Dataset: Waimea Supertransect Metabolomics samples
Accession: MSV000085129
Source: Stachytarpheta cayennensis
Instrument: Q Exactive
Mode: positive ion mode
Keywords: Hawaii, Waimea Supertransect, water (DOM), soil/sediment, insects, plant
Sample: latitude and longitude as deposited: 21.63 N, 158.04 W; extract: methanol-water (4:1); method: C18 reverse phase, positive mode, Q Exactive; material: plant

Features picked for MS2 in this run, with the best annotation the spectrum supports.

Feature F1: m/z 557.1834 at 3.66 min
strong (>30%): 221.0784 [C10H14NaO4+] 395.1311 [C17H24NaO9+ loss of C6H10O5] 557.1829 [C23H34NaO14+ (precursor)]
medium (5-30%): 215.0526 [C7H12NaO6+] 305.1355 [C15H22NaO5+] 383.1309 [C16H24NaO9+ loss of C7H10O5]
weak (<5%): 195.0657 279.0838 371.1684 [C16H28NaO8+ loss of C7H6O6] 377.1198
Call: Ion C23H34NaO14+, likely [M+Na]+ of C23H34O14; structure open. Likely class: Prenol lipids.

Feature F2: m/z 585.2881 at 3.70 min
strong (>30%): 407.2402 [C21H36NaO6+ loss of C6H10O6] 585.2881 [C27H46NaO12+ (precursor)]
medium (5-30%): 405.2246 [C21H34NaO6+ loss of C6H12O6]
weak (<5%): 187.1481 201.0368 [C6H10NaO6+] 203.0526 [C6H12NaO6+] 423.2364
Call: Ion C27H46NaO12+, likely [M+Na]+ of C27H46O12; structure open.

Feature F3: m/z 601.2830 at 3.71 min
strong (>30%): 407.2402 [C21H36NaO6+ loss of C6H10O7] 601.2828 [C27H46NaO13+ (precursor)]
medium (5-30%): 201.0367 [C6H10NaO6+] 405.2246 [C21H34NaO6+ loss of C6H12O7] 423.2349 [C21H36NaO7+ loss of C6H10O6] 583.2723 [C27H44NaO12+ loss of H2O]
weak (<5%): 203.0527 [C6H12NaO6+] 219.0473 [C6H12NaO7+] 421.2190 [C21H34NaO7+ loss of C6H12O6] 439.2308
Call: Ion C27H46NaO13+, likely [M+Na]+ of C27H46O13; structure open.

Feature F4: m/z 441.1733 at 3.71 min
strong (>30%): 289.0528 [C9H14NaO9+ loss of C10H16O] 441.1741 [C19H30NaO10+ (precursor)]
medium (5-30%): 187.1479 [C14H19+] 203.0525 [C6H12NaO6+] 245.0628 [C8H14NaO7+ loss of C11H16O3] 261.1823 [C15H26NaO2+ loss of C4H4O8] 287.0371 [C9H12NaO9+ loss of C10H18O] 397.1832 [C18H30NaO8+ loss of CO2]
weak (<5%): 85.0290 [C4H5O2+] 97.0288
Call: Ion C19H30NaO10+, likely [M+Na]+ of C19H30O10; structure open.
Chance of each structure for C19H30O10 [M+Na]+: CC(C)C1=CC(OC2OC(COC(=O)CC(=O)O)C(O)C(O)C2O)C(C)(O)CC1 (0.13); C=CC(C)(CCC=C(C)CO)OC1OC(COC(=O)CC(=O)O)C(O)C(O)C1O (in silico) (0.03); something else (0.84)

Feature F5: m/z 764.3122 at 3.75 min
strong (>30%): 131.0492 [C9H7O+] 137.0597 [C8H9O2+] 151.0389 [C8H7O3+] 163.0753 [C10H11O2+] 191.0701 [C11H11O3+]
medium (5-30%): 151.0750 [C9H11O2+] 175.0752 [C11H11O2+] 179.0703 [C10H11O3+] 181.0494 [C9H9O4+] 205.0860 [C12H13O3+]
Call: Ion C37H50NO16+, likely [M+NH4]+ of C37H46O16; structure open.

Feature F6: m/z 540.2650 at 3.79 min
strong (>30%): 81.0705 [C6H9+] 123.1170 [C9H15+] 151.1118 [C10H15O+] 169.1223 [C10H17O2+] 343.1750 [C17H27O7+ loss of C6H15NO6]
medium (5-30%): 93.0704 [C7H9+] 95.0860 [C7H11+] 109.1016 [C8H13+] 127.1118 [C8H15O+] 187.1328 [C10H19O3+]
Call: Ion C23H42NO13+, likely [M+NH4]+ of C23H38O13; structure open.

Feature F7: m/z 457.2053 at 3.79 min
strong (>30%): 191.1430 [C13H19O+]
medium (5-30%): 121.0650 [C8H9O+] 133.1013 [C10H13+] 147.1168 [C11H15+] 149.1324 [C11H17+] 173.1324 [C13H17+] 209.1535 [C13H21O2+] 439.2304
weak (<5%): 107.0859 [C8H11+] 121.1013 [C9H13+]
Call: Ion C22H33O10+, likely [M+H]+ of C22H32O10; structure open.
Chance of each structure for C22H32O10 [M+H]+: CC1=CC(=O)CC(C)(C)C1C=CC(C)OC1OC(COC(=O)CC(=O)O)C(O)C(O)C1O (in silico) (0.17); something else (0.83)

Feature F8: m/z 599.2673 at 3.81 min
strong (>30%): 405.2244 [C21H34NaO6+ loss of C6H10O7] 423.2349 [C21H36NaO7+ loss of C6H8O6] 599.2675 [C27H44NaO13+ (precursor)]
medium (5-30%): 137.0598 [C8H9O2+] 201.0370 [C6H10NaO6+] 203.0525 [C6H12NaO6+] 219.0472 [C6H12NaO7+] 379.0850 [C12H20NaO12+] 407.2401 [C21H36NaO6+ loss of C6H8O7] 421.2209 [C21H34NaO7+ loss of C6H10O6]
Call: Ion C27H44NaO13+, likely [M+Na]+ of C27H44O13; structure open.

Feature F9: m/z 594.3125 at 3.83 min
strong (>30%): 81.0705 [C6H9+] 95.0860 [C7H11+] 105.0703 [C8H9+] 107.0859 [C8H11+] 109.1015 [C8H13+] 119.0858 [C9H11+] 133.1013 [C10H13+] 147.1168 [C11H15+] 203.1794 [C15H23+]
medium (5-30%): 93.0704 [C7H9+]
Call: Ion C27H48NO13+, likely [M+NH4]+ of C27H44O13; structure open.

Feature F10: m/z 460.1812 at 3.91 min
strong (>30%): 85.0290 [C4H5O2+] 127.0391 [C6H7O3+] 163.0753 [C10H11O2+] 195.1016 [C11H15O3+]
medium (5-30%): 97.0289 [C5H5O2+] 105.0186 [C3H5O4+] 107.0495 [C7H7O+] 109.0287 [C6H5O2+] 145.0495 [C6H9O4+] 159.0288 [C6H7O5+]
Call: Ion C20H30NO11+, likely [M+NH4]+ of C20H26O11; structure open.
Chance of each structure for C20H26O11 [M+NH4]+: C=CCc1cc(OC)c(OC2OC(COC(=O)CC(=O)O)C(O)C(O)C2O)c(OC)c1 (in silico) (0.11); something else (0.89)

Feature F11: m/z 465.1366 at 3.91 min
strong (>30%): 216.0757 [C11H13NaO3+•] 421.1467 [C19H26NaO9+ loss of CO2] 465.1366 [C20H26NaO11+ (precursor)]
medium (5-30%): 217.0835 [C11H14NaO3+] 227.0522 [C8H12NaO6+] 271.0419 [C9H12NaO8+ loss of C11H14O3] 379.1364 [C17H24NaO8+ loss of C3H2O3]
weak (<5%): 81.0705 201.0522 [C10H10NaO3+] 390.1287
Call: Ion C20H26NaO11+, likely [M+Na]+ of C20H26O11; structure open.
Chance of each structure for C20H26O11 [M+Na]+: CC=Cc1cc(OC)c(OC2OC(COC(=O)CC(=O)O)C(O)C(O)C2O)c(OC)c1 (in silico) (0.18); something else (0.82)

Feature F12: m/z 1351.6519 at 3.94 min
strong (>30%): 83.0497 [C5H7O+] 85.0289 [C4H5O2+] 97.0289 [C5H5O2+] 111.0444 [C6H7O2+] 129.0547 [C6H9O3+] 239.0911 [C12H15O5+]
medium (5-30%): 189.1640 [C14H21+] 225.0758 [C11H13O5+] 293.1230 [C12H21O8+] 451.3205 [C30H43O3+]
Call: The ion is C64H103O30+. Likely class: Prenol lipids.

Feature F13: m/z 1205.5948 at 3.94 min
strong (>30%): 83.0497 [C5H7O+] 85.0289 [C4H5O2+] 97.0288 [C5H5O2+] 111.0444 [C6H7O2+] 129.0548 [C6H9O3+] 187.1480 [C14H19+] 451.3206 [C30H43O3+]
medium (5-30%): 115.0391 [C5H7O3+] 189.1634 [C14H21+] 225.0759 [C11H13O5+]
Call: The ion is C58H93O26+. Likely class: Prenol lipids.

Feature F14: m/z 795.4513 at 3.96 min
strong (>30%): 85.0290 [C4H5O2+]
medium (5-30%): 119.0859 [C9H11+] 129.0548 [C6H9O3+] 159.1167 [C12H15+] 187.1482 [C14H19+] 189.1640 [C14H21+] 201.1638 [C15H21+] 405.3146 [C29H41O+] 451.3200 [C30H43O3+] 469.3322 [C30H45O4+]
Call: Ion C42H67O14+, likely [M+H]+ of C42H66O14; structure open.

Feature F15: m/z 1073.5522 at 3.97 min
strong (>30%): 83.0497 [C5H7O+] 85.0289 [C4H5O2+] 111.0443 [C6H7O2+] 129.0547 [C6H9O3+] 451.3195 469.3317 [C30H45O4+]
medium (5-30%): 97.0289 [C5H5O2+] 187.1478 [C14H19+] 203.1795 [C15H23+] 405.3154 [C29H41O+]
Call: The ion is C53H85O22+.

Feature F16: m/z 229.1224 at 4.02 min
strong (>30%): 143.0855 [C11H11+ loss of C4H6O2] 155.0855 [C12H11+ loss of C3H6O2] 168.0933 [C13H12+•] 183.1168 [C14H15+ loss of CH2O2] 211.1117 [C15H15O+ loss of H2O] 229.1223 [C15H17O2+ (precursor)]
medium (5-30%): 105.0703 [C8H9+ loss of C7H8O2] 128.0621 [C10H8+•] 157.1012 [C12H13+ loss of C3H4O2] 173.0596 [C11H9O2+ loss of C4H8]
Call: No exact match. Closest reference: Dehydrocostus lactone, C=C1C(=O)OC2C1CCC(=C)C1CCC(=C)C12 ([M+H]+ 231.1380), shifted by -2.0157 (-H2). So [M+H]+ of C15H16O2. Most simply two fewer hydrogens (one more ring or double bond), position undetermined. The link is tentative.

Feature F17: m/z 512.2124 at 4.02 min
strong (>30%): 183.1169 [C14H15+] 229.1223 [C15H17O2+]
medium (5-30%): 105.0703 [C8H9+] 143.0856 [C11H11+] 155.0855 [C12H11+] 157.1012 [C12H13+] 168.0933 185.1325 [C14H17+] 201.1275 [C14H17O+] 211.1117 [C15H15O+]
Call: Ion C24H34NO11+, likely [M+NH4]+ of C24H30O11; structure open.

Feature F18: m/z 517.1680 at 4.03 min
strong (>30%): 107.0859 [C8H11+] 135.0805 [C9H11O+] 163.0753 [C10H11O2+] 473.1783 [C23H30NaO9+ loss of CO2] 517.1661 [C24H30NaO11+ (precursor)]
medium (5-30%): 153.0910 [C9H13O2+] 269.1147 [C15H18NaO3+] 309.1327 [C16H21O6+] 327.1434 [C16H23O7+ loss of C8H7NaO4] 431.1678 [C21H28NaO8+ loss of C3H2O3]
Call: Ion C24H30NaO11+, likely [M+Na]+ of C24H30O11; structure open. This ion alone may not settle the call.

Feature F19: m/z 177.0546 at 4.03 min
strong (>30%): 93.0704 [C7H9+ loss of C3O3] 149.0597 [C9H9O2+ loss of CO] 177.0546 [C10H9O3+ (precursor)]
medium (5-30%): 91.0548 95.0496 [C6H7O+ loss of C4H2O2] 105.0703 117.0337 [C8H5O+ loss of C2H4O2] 121.0650 [C8H9O+ loss of C2O2] 131.0492 [C9H7O+ loss of CH2O2] 145.0284 [C9H5O2+ loss of CH4O]
Call: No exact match. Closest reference: Caffeic acid, O=C(O)C=Cc1ccc(O)c(O)c1 ([M+H-H2O]+ 163.0390), shifted by +14.0157 (+CH2). Ion formula C10H9O3+. The formula is firmer than the structure.

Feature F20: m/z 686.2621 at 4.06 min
strong (>30%): 107.0859 [C8H11+] 163.0753 [C10H11O2+]
medium (5-30%): 135.0804 [C9H11O+] 153.0911 [C9H13O2+] 181.0856 [C10H13O3+] 307.1173 [C16H19O6+] 309.1325 325.1279 [C16H21O7+] 327.1438 [C16H23O7+]
weak (<5%): 127.0392 [C6H7O3+]
Call: Ion C31H44NO16+, likely [M+NH4]+ of C31H40O16; structure open.

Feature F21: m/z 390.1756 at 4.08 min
strong (>30%): 107.0859 [C8H11+] 135.0805 [C9H11O+] 163.0753 [C10H11O2+] 309.1330 [C16H21O6+ loss of CH7NO3]
medium (5-30%): 81.0705 [C6H9+] 123.1170 [C9H15+] 153.0909 [C9H13O2+] 169.1222 [C10H17O2+] 181.0858 [C10H13O3+] 327.1436 [C16H23O7+ loss of CH5NO2]
Call: The ion is C17H28NO9+.

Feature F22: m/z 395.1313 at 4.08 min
strong (>30%): 209.1148 [C10H18NaO3+ loss of C7H6O6] 221.0784 [C10H14NaO4+ loss of C7H10O5] 305.1359 [C15H22NaO5+ loss of C2H2O4] 395.1313 [C17H24NaO9+ (precursor)]
medium (5-30%): 85.0290 [C4H5O2+] 87.0082 [C3H3O3+] 97.0288 [C5H5O2+] 105.0187 [C3H5O4+] 127.0392 [C6H7O3+] 147.0441 [C9H7O2+]
Call: Ion C17H24NaO9+, likely [M+Na]+ of C17H24O9; structure open.

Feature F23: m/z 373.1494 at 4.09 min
strong (>30%): 107.0859 [C8H11+] 135.0805 [C9H11O+] 163.0753 [C10H11O2+]
medium (5-30%): 79.0548 [C6H7+] 81.0705 [C6H9+] 107.0494 [C7H7O+] 153.0910 [C9H13O2+] 181.0858 [C10H13O3+ loss of C7H12O6] 309.1336 [C16H21O6+ loss of CH2O2 + H2O] 327.1435 [C16H23O7+ loss of CH2O2]
Call: Ion C17H25O9+, likely [M+H]+ of C17H24O9; structure open.

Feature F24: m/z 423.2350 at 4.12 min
strong (>30%): 423.2352 [C21H36NaO7+ (precursor)]
medium (5-30%): 201.0370 [C6H10NaO6+] 203.0526 [C6H12NaO6+]
weak (<5%): 197.0209 198.0288 215.0309 245.1872 [C15H26NaO+ loss of C6H10O6] 373.0680 391.0789 405.0945
Call: Ion C21H36NaO7+, likely [M+Na]+ of C21H36O7; structure open.

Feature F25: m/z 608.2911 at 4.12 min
strong (>30%): 95.0860 [C7H11+] 105.0702 [C8H9+] 107.0859 [C8H11+] 109.1015 [C8H13+] 147.1168 [C11H15+] 203.1794 [C15H23+]
medium (5-30%): 81.0705 [C6H9+] 85.0290 [C4H5O2+] 119.0857 [C9H11+] 159.0288 [C6H7O5+]
Call: Ion C27H46NO14+, likely [M+NH4]+ of C27H42O14; structure open.

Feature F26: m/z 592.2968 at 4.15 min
strong (>30%): 81.0704 [C6H9+] 95.0860 [C7H11+] 105.0703 [C8H9+] 107.0858 [C8H11+] 109.1015 [C8H13+] 119.0857 [C9H11+] 147.1169 [C11H15+] 203.1794 [C15H23+]
medium (5-30%): 93.0703 [C7H9+] 133.1013 [C10H13+]
Call: Ion C27H46NO13+, likely [M+NH4]+ of C27H42O13; structure open.

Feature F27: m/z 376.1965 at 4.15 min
strong (>30%): 93.0703 [C7H9+] 121.1013 [C9H13+]
medium (5-30%): 79.0548 [C6H7+] 107.0858 [C8H11+] 149.0960 [C10H13O+]
weak (<5%): 91.0547 105.0702 129.0547 167.1065
Call: Ion C17H30NO8+, likely [M+NH4]+ of C17H26O8; structure open.

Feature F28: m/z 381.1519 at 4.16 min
strong (>30%): 207.0991 [C10H16NaO3+ loss of C7H10O5] 215.0526 [C7H12NaO6+ loss of C10H14O2] 381.1518 [C17H26NaO8+ (precursor)]
medium (5-30%): 93.0704 [C7H9+] 121.1014 [C9H13+] 169.0470 [C6H10NaO4+] 189.0885 [C10H14NaO2+ loss of C7H12O6] 291.1564 [C15H24NaO4+ loss of C2H2O4] 363.1412 [C17H24NaO7+ loss of H2O]
weak (<5%): 81.0704 [C6H9+]
Call: Ion C17H26NaO8+, likely [M+Na]+ of C17H26O8; structure open.

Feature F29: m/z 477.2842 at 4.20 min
strong (>30%): 81.0341 [C5H5O+] 193.1223 [C12H17O2+] 267.1591 [C15H23O4+] 367.2269 [C24H31O3+ loss of C3H10O4] 385.2370 [C24H33O4+ loss of C3H8O3] 459.2744 [C27H39O6+ loss of H2O]
medium (5-30%): 83.0861 [C6H11+] 95.0498 [C6H7O+] 125.0963 [C8H13O+] 157.1014 [C12H13+]
Call: The ion is C27H41O7+.

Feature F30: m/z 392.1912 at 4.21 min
strong (>30%): 95.0859 [C7H11+] 137.0960 [C9H13O+] 165.0909 [C10H13O2+]
medium (5-30%): 93.0703 [C7H9+] 109.1014 [C8H13+] 119.0857 [C9H11+] 147.0804 [C10H11O+] 155.1065 [C9H15O2+] 183.1015 [C10H15O3+] 201.1120 [C10H17O4+ loss of C7H13NO5]
Call: Ion C17H30NO9+, likely [M+NH4]+ of C17H26O9; structure open.
